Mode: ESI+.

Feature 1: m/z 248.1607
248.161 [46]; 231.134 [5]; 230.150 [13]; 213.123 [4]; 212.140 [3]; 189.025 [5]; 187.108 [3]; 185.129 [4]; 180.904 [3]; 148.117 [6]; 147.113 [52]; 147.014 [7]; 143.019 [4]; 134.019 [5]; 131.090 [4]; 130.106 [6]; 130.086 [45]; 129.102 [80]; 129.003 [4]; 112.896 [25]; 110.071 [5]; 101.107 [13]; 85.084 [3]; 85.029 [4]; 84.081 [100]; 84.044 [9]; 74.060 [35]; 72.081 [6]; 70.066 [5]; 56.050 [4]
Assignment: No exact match. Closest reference: Alpha-Aspartyl-lysine, NCCCCC(NC(=O)C(N)CC(=O)O)C(=O)O ([M+H]+ 262.1397), shifted by -13.9793 (+H2 -O). (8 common, 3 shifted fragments) Formula C10H21N3O4, [M+H]+. The link is tentative. It comes off at 14 s.
Peak assignments: 74.060 = C3H8NO+; 84.081 = C5H10N+; 101.107 = C5H13N2+; 129.102 = C6H13N2O+; 130.086 = C6H12NO2+; 147.113 = C6H15N2O2+; 212.140 = C10H18N3O2+ (loss of 2 H2O); 230.150 = C10H20N3O3+ (loss of H2O); 248.161 = C10H22N3O4+ precursor

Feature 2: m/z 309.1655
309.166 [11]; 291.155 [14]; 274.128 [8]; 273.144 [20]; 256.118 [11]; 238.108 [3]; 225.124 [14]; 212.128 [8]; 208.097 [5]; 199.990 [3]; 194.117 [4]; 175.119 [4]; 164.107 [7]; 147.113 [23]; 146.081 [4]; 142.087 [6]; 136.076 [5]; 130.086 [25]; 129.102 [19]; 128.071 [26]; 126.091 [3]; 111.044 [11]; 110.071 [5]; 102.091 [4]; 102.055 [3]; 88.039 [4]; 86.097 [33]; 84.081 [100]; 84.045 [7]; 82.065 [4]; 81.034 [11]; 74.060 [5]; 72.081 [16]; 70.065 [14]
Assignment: Likely formula C12H24N2O7 ([M+H]+, ion C12H25N2O7+). Likely class: Carboxylic acids and derivatives. It comes off at 14 s.
Chance of each structure for C12H24N2O7 [M+H]+: 0.23 fructosyl-lysine, NC(CCCCNCC(=O)C(O)C(O)C(O)CO)C(=O)O; 0.11 NCCCCC(NCC(=O)C(O)C(O)C(O)CO)C(=O)O; 0.04 NCCCCC(NCC1(O)OC(CO)C(O)C1O)C(=O)O; 0.04 NCCCCC(NCC1(O)OCC(O)C(O)C1O)C(=O)O; 0.58 not listed
Peak assignments: 70.065 = C4H8N+; 72.081 = C4H10N+; 74.060 = C3H8NO+; 81.034 = C5H5O+; 82.065 = C5H8N+; 84.045 = C4H6NO+; 84.081 = C5H10N+; 86.097 = C5H12N+; 102.091 = C5H12NO+; 111.044 = C6H7O2+; 128.071 = C6H10NO2+; 129.102 = C6H13N2O+; 130.086 = C6H12NO2+; 136.076 = C8H10NO+; 142.087 = C7H12NO2+; 146.081 = C6H12NO3+; 147.113 = C6H15N2O2+; 164.107 = C10H14NO+; 194.117 = C11H16NO2+; 208.097 = C11H14NO3+; 212.128 = C11H18NO3+ (loss of CH7NO4); 225.124 = C11H17N2O3+ (loss of CH8O4); 256.118 = C12H18NO5+ (loss of 2 H2O + NH3); 273.144 = C12H21N2O5+ (loss of 2 H2O); 274.128 = C12H20NO6+ (loss of H2O + NH3); 291.155 = C12H23N2O6+ (loss of H2O); 309.166 = C12H25N2O7+ precursor

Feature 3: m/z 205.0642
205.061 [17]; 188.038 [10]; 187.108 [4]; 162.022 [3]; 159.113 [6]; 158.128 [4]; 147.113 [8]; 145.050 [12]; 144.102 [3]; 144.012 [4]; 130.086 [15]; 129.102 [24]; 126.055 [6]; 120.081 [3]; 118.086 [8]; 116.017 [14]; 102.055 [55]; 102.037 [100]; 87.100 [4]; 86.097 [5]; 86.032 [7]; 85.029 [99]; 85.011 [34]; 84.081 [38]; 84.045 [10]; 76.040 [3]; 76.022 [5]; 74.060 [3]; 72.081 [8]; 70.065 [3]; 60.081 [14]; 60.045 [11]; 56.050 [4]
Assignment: Composition C7H13N2O3S+; not identified further. Likely class: Carboxylic acids and derivatives. It comes off at 22 s.
Chance of each structure for C7H12N2O3S [M+H]+: 0.08 2-[(2-methyl-1,3-thiazolidine-4-carbonyl)amino]acetic acid, CC1NC(C(=O)NCC(=O)O)CS1; 0.04 C=CSCC(N)C(=O)NCC(=O)O (in silico); 0.88 not listed
Peak assignments: 56.050 = C3H6N+; 60.045 = C2H6NO+; 60.081 = C3H10N+; 72.081 = C4H10N+; 76.022 = C2H6NS+; 84.045 = C4H6NO+; 84.081 = C5H10N+; 85.011 = C4H5S+; 85.029 = C4H5O2+; 86.097 = C5H12N+; 102.037 = C4H8NS+; 102.055 = C4H8NO2+; 116.017 = C4H6NOS+ (loss of C3H7NO2); 118.086 = C5H12NO2+ (loss of C2HNOS); 126.055 = C6H8NO2+ (loss of CH5NOS); 129.102 = C6H13N2O+ (loss of CO2S); 130.086 = C6H12NO2+ (loss of CHNOS); 188.038 = C7H10NO3S+ (loss of NH3)

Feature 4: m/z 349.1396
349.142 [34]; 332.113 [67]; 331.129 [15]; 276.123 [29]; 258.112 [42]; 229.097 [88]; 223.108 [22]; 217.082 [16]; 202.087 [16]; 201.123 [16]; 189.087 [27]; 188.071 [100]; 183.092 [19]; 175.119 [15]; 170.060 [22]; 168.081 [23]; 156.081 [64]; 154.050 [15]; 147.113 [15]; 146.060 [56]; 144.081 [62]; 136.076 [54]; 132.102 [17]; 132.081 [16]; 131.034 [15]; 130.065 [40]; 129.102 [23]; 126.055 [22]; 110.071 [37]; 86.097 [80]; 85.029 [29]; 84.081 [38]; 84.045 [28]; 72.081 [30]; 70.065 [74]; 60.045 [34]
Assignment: Composition C17H21N2O6+; not identified further. Likely class: Carboxylic acids and derivatives. It comes off at 43 s.
Peak assignments: 60.045 = C2H6NO+; 70.065 = C4H8N+; 72.081 = C4H10N+; 84.045 = C4H6NO+; 84.081 = C5H10N+; 85.029 = C4H5O2+; 86.097 = C5H12N+; 126.055 = C6H8NO2+; 129.102 = C6H13N2O+; 130.065 = C9H8N+; 131.034 = C5H7O4+; 132.081 = C9H10N+; 132.102 = C6H14NO2+; 136.076 = C8H10NO+; 144.081 = C10H10N+; 146.060 = C9H8NO+; 147.113 = C6H15N2O2+; 154.050 = C7H8NO3+; 156.081 = C11H10N+; 168.081 = C12H10N+; 170.060 = C11H8NO+; 183.092 = C12H11N2+; 188.071 = C11H10NO2+; 189.087 = C7H13N2O4+; 201.123 = C9H17N2O3+; 202.087 = C12H12NO2+; 217.082 = C8H13N2O5+; 223.108 = C11H15N2O3+; 229.097 = C13H13N2O2+; 258.112 = C15H16NO3+ (loss of C2H5NO3); 276.123 = C15H18NO4+ (loss of C2H3NO2); 331.129 = C17H19N2O5+ (loss of H2O); 332.113 = C17H18NO6+ (loss of NH3); 349.142 = C17H21N2O6+ precursor

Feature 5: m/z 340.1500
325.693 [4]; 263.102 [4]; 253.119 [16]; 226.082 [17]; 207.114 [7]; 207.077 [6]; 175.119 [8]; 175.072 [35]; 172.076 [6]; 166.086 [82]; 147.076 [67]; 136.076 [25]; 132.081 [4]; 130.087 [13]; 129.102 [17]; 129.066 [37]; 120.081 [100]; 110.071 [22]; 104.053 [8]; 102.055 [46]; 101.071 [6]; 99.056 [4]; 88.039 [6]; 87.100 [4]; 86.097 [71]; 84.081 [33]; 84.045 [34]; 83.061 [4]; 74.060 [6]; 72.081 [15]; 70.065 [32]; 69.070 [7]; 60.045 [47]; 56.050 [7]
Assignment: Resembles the [M+H]+ spectrum of Glu-Val-Phe (CC(C)C(NC(=O)C(N)CCC(=O)O)C(=O)NC(Cc1ccccc1)C(=O)O, m/z 394.1973); the precursor differs by -C4H6. 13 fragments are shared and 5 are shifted. So [M+H]+ of C15H21N3O6. The link is tentative. It comes off at 51 s.
Peak assignments: 56.050 = C3H6N+; 60.045 = C2H6NO+; 70.065 = C4H8N+; 72.081 = C4H10N+; 74.060 = C3H8NO+; 84.045 = C4H6NO+; 84.081 = C5H10N+; 86.097 = C5H12N+; 101.071 = C4H9N2O+; 102.055 = C4H8NO2+; 110.071 = C5H8N3+; 120.081 = C8H10N+; 129.066 = C5H9N2O2+; 129.102 = C6H13N2O+; 136.076 = C8H10NO+; 147.076 = C5H11N2O3+; 166.086 = C9H12NO2+; 175.072 = C6H11N2O4+

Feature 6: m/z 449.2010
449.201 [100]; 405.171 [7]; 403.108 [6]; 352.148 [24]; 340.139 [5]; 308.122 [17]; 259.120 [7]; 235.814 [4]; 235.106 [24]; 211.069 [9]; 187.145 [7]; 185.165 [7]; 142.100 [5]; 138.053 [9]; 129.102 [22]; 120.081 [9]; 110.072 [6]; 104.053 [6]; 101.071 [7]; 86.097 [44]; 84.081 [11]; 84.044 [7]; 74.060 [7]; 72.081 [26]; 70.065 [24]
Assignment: Likely formula C19H30N4O7 ([M+Na]+, ion C19H30N4NaO7+). It comes off at 96 s.
Peak assignments: 70.065 = C4H8N+; 72.081 = C4H10N+; 74.060 = C3H8NO+; 84.044 = C4H6NO+; 84.081 = C5H10N+; 86.097 = C5H12N+; 101.071 = C4H9N2O+; 110.072 = C5H8N3+; 120.081 = C8H10N+; 129.102 = C6H13N2O+; 138.053 = C5H9NNaO2+; 185.165 = C10H21N2O+; 211.069 = C7H12N2NaO4+; 235.106 = C10H16N2NaO3+; 308.122 = C12H19N3NaO5+; 340.139 = C16H22NO7+; 352.148 = C14H23N3NaO6+ (loss of C5H7NO); 449.201 = C19H30N4NaO7+ precursor

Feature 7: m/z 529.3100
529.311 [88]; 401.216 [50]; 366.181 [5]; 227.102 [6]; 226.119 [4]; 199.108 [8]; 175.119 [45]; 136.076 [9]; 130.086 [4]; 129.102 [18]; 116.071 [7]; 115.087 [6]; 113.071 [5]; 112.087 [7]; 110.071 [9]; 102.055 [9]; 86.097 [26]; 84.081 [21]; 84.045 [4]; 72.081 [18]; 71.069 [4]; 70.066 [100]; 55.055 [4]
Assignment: Likely formula C22H40N8O7 ([M+H]+, ion C22H41N8O7+). Likely class: Polypeptides. It comes off at 114 s.
Chance of each structure for C22H40N8O7 [M+H]+: 0.07 N=C(N)NCCCC(NC(=O)C(CCC(=O)O)NC(=O)C1CCCN1)C(=O)NC(CCCCN)C(=O)O (in silico); 0.03 N=C(N)NCCCC(N)C(=O)N1CCCC1C(=O)NC(CCC(=O)O)C(=O)NC(CCCCN)C(=O)O (in silico); 0.03 N=C(N)NCCCC(NC(=O)C(CCC(=O)O)NC(=O)C1CCCN1C(=O)C(N)CCCCN)C(=O)O (in silico); 0.87 not listed
Peak assignments: 55.055 = C4H7+; 70.066 = C4H8N+; 72.081 = C4H10N+; 84.081 = C5H10N+; 86.097 = C5H12N+; 102.055 = C4H8NO2+; 110.071 = C5H8N3+; 112.087 = C5H10N3+; 113.071 = C5H9N2O+; 115.087 = C5H11N2O+; 116.071 = C5H10NO2+; 129.102 = C6H13N2O+; 130.086 = C6H12NO2+; 136.076 = C8H10NO+; 175.119 = C6H15N4O2+; 199.108 = C9H15N2O3+; 227.102 = C10H15N2O4+; 529.311 = C22H41N8O7+ precursor

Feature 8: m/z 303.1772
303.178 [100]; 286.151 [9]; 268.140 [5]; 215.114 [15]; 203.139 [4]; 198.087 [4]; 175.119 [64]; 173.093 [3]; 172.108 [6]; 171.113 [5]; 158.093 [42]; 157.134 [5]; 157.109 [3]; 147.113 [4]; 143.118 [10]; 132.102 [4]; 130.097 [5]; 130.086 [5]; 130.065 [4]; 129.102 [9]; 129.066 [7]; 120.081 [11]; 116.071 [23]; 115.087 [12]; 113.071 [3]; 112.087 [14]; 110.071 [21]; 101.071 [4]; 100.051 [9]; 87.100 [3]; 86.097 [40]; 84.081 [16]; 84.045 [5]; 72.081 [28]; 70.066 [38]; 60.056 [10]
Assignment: Tentative composition C11H23N6O4+. It comes off at 134 s.
Peak assignments: 70.066 = C4H8N+; 72.081 = C4H10N+; 84.045 = C4H6NO+; 84.081 = C5H10N+; 86.097 = C5H12N+; 100.051 = C3H6N3O+; 101.071 = C4H9N2O+; 110.071 = C5H8N3+; 112.087 = C5H10N3+; 113.071 = C5H9N2O+; 115.087 = C5H11N2O+; 116.071 = C5H10NO2+; 120.081 = C8H10N+; 129.066 = C5H9N2O2+; 129.102 = C6H13N2O+; 130.086 = C6H12NO2+; 130.097 = C5H12N3O+; 132.102 = C6H14NO2+; 143.118 = C7H15N2O+; 147.113 = C6H15N2O2+; 157.109 = C6H13N4O+; 157.134 = C8H17N2O+; 158.093 = C6H12N3O2+; 171.113 = C8H15N2O2+; 172.108 = C7H14N3O2+; 173.093 = C7H13N2O3+; 175.119 = C6H15N4O2+; 198.087 = C8H12N3O3+; 203.139 = C9H19N2O3+; 215.114 = C8H15N4O3+ (loss of C3H8N2O); 268.140 = C11H18N5O3+ (loss of H2O + NH3); 286.151 = C11H20N5O4+ (loss of NH3); 303.178 = C11H23N6O4+ precursor

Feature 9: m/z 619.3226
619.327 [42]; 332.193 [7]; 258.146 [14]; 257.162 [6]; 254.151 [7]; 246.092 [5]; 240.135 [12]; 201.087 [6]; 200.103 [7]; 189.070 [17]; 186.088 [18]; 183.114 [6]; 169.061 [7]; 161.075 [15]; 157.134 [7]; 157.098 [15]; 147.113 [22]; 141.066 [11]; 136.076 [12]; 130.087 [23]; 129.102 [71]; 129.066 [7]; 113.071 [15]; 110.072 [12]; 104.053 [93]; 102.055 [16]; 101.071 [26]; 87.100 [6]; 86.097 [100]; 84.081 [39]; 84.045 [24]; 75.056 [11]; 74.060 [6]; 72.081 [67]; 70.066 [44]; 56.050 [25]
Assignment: Composition C25H47N8O8S+; not identified further. Likely class: Polypeptides. It comes off at 137 s.
Peak assignments: 56.050 = C3H6N+; 70.066 = C4H8N+; 72.081 = C4H10N+; 74.060 = C3H8NO+; 75.056 = C2H7N2O+; 84.045 = C4H6NO+; 84.081 = C5H10N+; 86.097 = C5H12N+; 101.071 = C4H9N2O+; 102.055 = C4H8NO2+; 104.053 = C4H10NS+; 110.072 = C5H8N3+; 113.071 = C5H9N2O+; 129.066 = C5H9N2O2+; 129.102 = C6H13N2O+; 130.087 = C6H12NO2+; 136.076 = C8H10NO+; 141.066 = C6H9N2O2+; 147.113 = C6H15N2O2+; 157.098 = C7H13N2O2+; 157.134 = C8H17N2O+; 161.075 = C6H13N2OS+; 169.061 = C7H9N2O3+; 186.088 = C7H12N3O3+; 200.103 = C8H14N3O3+; 240.135 = C11H18N3O3+; 246.092 = C17H12NO+; 254.151 = C12H20N3O3+; 257.162 = C11H21N4O3+; 332.193 = C13H26N5O5+; 619.327 = C25H47N8O8S+ precursor

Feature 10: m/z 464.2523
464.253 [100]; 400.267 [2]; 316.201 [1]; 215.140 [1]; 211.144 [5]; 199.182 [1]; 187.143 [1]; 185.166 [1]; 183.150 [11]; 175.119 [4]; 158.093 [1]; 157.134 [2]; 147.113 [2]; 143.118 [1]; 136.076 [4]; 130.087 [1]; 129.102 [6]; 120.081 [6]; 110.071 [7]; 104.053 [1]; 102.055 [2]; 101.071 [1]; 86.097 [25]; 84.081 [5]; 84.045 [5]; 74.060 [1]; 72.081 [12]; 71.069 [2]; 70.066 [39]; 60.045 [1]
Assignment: Likely formula C25H35N3O4 ([M+Na]+, ion C25H35N3NaO4+). Another ion of the same compound would help confirm this. It comes off at 164 s.
Peak assignments: 70.066 = C4H8N+; 72.081 = C4H10N+; 84.045 = C4H6NO+; 84.081 = C5H10N+; 86.097 = C5H12N+; 102.055 = C4H8NO2+; 110.071 = C5H8N3+; 120.081 = C8H10N+; 129.102 = C6H13N2O+; 136.076 = C8H10NO+; 147.113 = C6H15N2O2+; 183.150 = C10H19N2O+; 211.144 = C11H19N2O2+; 464.253 = C25H35N3NaO4+ precursor

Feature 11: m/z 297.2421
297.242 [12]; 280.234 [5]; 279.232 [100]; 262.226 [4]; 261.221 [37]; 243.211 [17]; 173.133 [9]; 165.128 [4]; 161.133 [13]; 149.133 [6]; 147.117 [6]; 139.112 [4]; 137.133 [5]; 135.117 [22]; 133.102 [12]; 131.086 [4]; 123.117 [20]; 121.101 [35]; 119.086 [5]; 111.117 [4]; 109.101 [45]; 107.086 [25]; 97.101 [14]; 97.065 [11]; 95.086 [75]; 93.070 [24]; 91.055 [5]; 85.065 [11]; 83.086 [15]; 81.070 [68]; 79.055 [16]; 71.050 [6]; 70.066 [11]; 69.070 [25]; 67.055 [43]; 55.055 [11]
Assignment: [M+H]+ of FA 18:2;O, C18H32O3; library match, given at the level the spectrum supports. Only the carbons, unsaturation and extra oxygens of the chain are known. It comes off at 260 s.
Peak assignments: 55.055 = C4H7+; 67.055 = C5H7+; 69.070 = C5H9+; 71.050 = C4H7O+; 79.055 = C6H7+; 81.070 = C6H9+; 83.086 = C6H11+; 85.065 = C5H9O+; 91.055 = C7H7+; 93.070 = C7H9+; 95.086 = C7H11+; 97.065 = C6H9O+; 97.101 = C7H13+; 107.086 = C8H11+; 109.101 = C8H13+; 111.117 = C8H15+; 119.086 = C9H11+; 121.101 = C9H13+; 123.117 = C9H15+; 131.086 = C10H11+; 133.102 = C10H13+; 135.117 = C10H15+; 137.133 = C10H17+; 139.112 = C9H15O+; 147.117 = C11H15+; 149.133 = C11H17+; 161.133 = C12H17+; 243.211 = C18H27+ (loss of 3 H2O); 261.221 = C18H29O+ (loss of 2 H2O); 279.232 = C18H31O2+ (loss of H2O); 297.242 = C18H33O3+ precursor

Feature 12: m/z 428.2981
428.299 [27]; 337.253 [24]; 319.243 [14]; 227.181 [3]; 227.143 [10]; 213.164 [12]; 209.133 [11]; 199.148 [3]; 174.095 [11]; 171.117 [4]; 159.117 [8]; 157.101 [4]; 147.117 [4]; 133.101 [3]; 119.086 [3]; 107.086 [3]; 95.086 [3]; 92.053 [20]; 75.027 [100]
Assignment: Tentative composition C27H42NOS+. It comes off at 306 s.
Peak assignments: 75.027 = C3H7S+; 92.053 = C3H10NS+; 159.117 = C12H15+; 171.117 = C13H15+; 174.095 = C8H16NOS+; 209.133 = C16H17+; 213.164 = C16H21+; 227.143 = C16H19O+; 319.243 = C24H31+; 337.253 = C24H33O+ (loss of C3H9NS); 428.299 = C27H42NOS+ precursor

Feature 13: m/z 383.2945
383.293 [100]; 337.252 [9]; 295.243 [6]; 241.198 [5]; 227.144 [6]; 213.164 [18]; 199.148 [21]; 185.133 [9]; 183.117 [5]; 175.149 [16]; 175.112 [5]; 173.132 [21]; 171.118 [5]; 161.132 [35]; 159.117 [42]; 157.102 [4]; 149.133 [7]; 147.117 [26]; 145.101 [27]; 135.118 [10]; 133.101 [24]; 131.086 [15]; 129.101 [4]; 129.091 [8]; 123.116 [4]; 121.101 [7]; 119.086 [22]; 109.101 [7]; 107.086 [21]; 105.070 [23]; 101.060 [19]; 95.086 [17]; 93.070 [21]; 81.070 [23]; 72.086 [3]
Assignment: Likely formula C26H42O4 ([M+H-2H2O]+, ion C26H39O2+). Likely class: Steroids and steroid derivatives. It comes off at 334 s.
Chance of each structure for C26H42O4 [M+H-2H2O]+: 0.15 CCOC(=O)CCC(C)C1CCC2C3C(O)CC4=CC(O)CCC4(C)C3CCC12C (in silico); 0.85 not listed
Peak assignments: 81.070 = C6H9+; 93.070 = C7H9+; 95.086 = C7H11+; 101.060 = C5H9O2+; 105.070 = C8H9+; 107.086 = C8H11+; 109.101 = C8H13+; 119.086 = C9H11+; 121.101 = C9H13+; 123.116 = C9H15+; 129.091 = C7H13O2+; 131.086 = C10H11+; 133.101 = C10H13+; 135.118 = C10H15+; 145.101 = C11H13+; 147.117 = C11H15+; 149.133 = C11H17+; 157.102 = C12H13+; 159.117 = C12H15+; 161.132 = C12H17+; 171.118 = C13H15+; 173.132 = C13H17+; 175.112 = C12H15O+; 175.149 = C13H19+; 183.117 = C14H15+; 185.133 = C14H17+; 199.148 = C15H19+; 213.164 = C16H21+; 227.144 = C16H19O+; 295.243 = C22H31+ (loss of C4H8O2); 337.252 = C24H33O+ (loss of C2H6O); 383.293 = C26H39O2+ precursor

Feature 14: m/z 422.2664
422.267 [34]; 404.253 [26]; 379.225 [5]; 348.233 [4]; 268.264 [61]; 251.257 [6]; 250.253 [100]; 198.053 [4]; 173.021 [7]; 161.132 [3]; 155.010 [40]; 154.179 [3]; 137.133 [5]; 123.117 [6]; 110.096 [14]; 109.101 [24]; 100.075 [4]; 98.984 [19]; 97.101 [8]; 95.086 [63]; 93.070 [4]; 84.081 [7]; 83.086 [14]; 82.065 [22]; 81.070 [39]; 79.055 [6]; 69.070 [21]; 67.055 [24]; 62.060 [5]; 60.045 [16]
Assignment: Level 3: related to LPE O-18:2, with -C3H6 (-42.0470 Da). 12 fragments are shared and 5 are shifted. That gives C20H40NO6P ([M+H]+). The formula is firmer than the structure. It comes off at 348 s.
Peak assignments: 67.055 = C5H7+; 69.070 = C5H9+; 79.055 = C6H7+; 81.070 = C6H9+; 82.065 = C5H8N+; 83.086 = C6H11+; 84.081 = C5H10N+; 93.070 = C7H9+; 95.086 = C7H11+; 97.101 = C7H13+; 98.984 = H4O4P+; 109.101 = C8H13+; 110.096 = C7H12N+; 123.117 = C9H15+; 137.133 = C10H17+; 155.010 = C3H8O5P+; 250.253 = C17H32N+; 268.264 = C17H34NO+; 422.267 = C20H41NO6P+ precursor

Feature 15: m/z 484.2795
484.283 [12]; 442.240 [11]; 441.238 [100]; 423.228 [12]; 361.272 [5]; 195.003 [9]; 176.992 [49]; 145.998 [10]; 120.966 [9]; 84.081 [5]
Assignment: Composition C23H44NNaO6P+; not identified further. Likely class: Glycerophospholipids. It comes off at 369 s.
Peak assignments: 84.081 = C5H10N+; 145.998 = C2H6NNaO3P+; 176.992 = C3H7NaO5P+; 195.003 = C3H9NaO6P+; 361.272 = C21H38NaO3+; 423.228 = C21H37NaO5P+ (loss of C2H7NO); 441.238 = C21H39NaO6P+ (loss of C2H5N); 484.283 = C23H44NNaO6P+ precursor

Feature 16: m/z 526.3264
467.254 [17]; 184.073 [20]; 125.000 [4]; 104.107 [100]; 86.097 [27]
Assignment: Composition C26H50NNaO6P+; not identified further. Another ion of the same compound would help confirm this. It comes off at 372 s.
Peak assignments: 86.097 = C5H12N+; 104.107 = C5H14NO+; 467.254 = C23H41NaO6P+ (loss of C3H9N)

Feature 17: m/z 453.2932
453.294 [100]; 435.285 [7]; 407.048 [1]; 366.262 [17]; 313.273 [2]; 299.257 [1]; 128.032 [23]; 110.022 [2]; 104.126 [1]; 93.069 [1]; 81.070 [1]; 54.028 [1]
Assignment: Likely formula C22H42N2O6 ([M+Na]+, ion C22H42N2NaO6+). It comes off at 378 s.
Chance of each structure for C22H42N2O6 [M+Na]+: 0.44 N-3-hydroxy-13-methyl-hexadecanoyl glycyl-serine, CC(C)CCCCCCCCCCCC(O)CC(=O)NCC(=O)NC(CO)C(=O)O; 0.05 CCCCCCCCCCCCCCC(O)CC(=O)NCC(=O)NC(CO)C(=O)O (in silico); 0.51 not listed
Peak assignments: 81.070 = C6H9+; 93.069 = C7H9+; 110.022 = C3H5NNaO2+; 128.032 = C3H7NNaO3+; 299.257 = C18H35O3+; 313.273 = C19H37O3+; 366.262 = C19H37NNaO4+ (loss of C3H5NO2); 435.285 = C22H40N2NaO5+ (loss of H2O); 453.294 = C22H42N2NaO6+ precursor

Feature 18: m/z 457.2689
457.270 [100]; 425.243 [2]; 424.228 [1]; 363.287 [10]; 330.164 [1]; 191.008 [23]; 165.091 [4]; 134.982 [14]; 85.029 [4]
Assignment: Likely formula C22H43O6P ([M+Na]+, ion C22H43NaO6P+). It comes off at 474 s.
Chance of each structure for C22H43O6P [M+Na]+: 0.10 CCCCCCCCCCCCCCCCCC(=O)OCC1COP(=O)(OC)O1 (in silico); 0.05 CCCCCCCCC=CCCCCCCCC1OCC(COP(=O)(O)OC)O1 (in silico); 0.85 not listed
Peak assignments: 85.029 = C4H5O2+; 134.982 = CH5NaO4P+; 165.091 = C10H13O2+; 191.008 = C4H9NaO5P+; 363.287 = C21H40NaO3+ (loss of CH3O3P); 425.243 = C21H39NaO5P+ (loss of CH4O); 457.270 = C22H43NaO6P+ precursor

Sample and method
Organism: Mus musculus
Mass spectrometer: Q Exactive
Method: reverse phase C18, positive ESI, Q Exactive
Material: caecum
Extract: methanol-water (1:1)
Project: ABX 3D Mouse Plates 1-16
Repository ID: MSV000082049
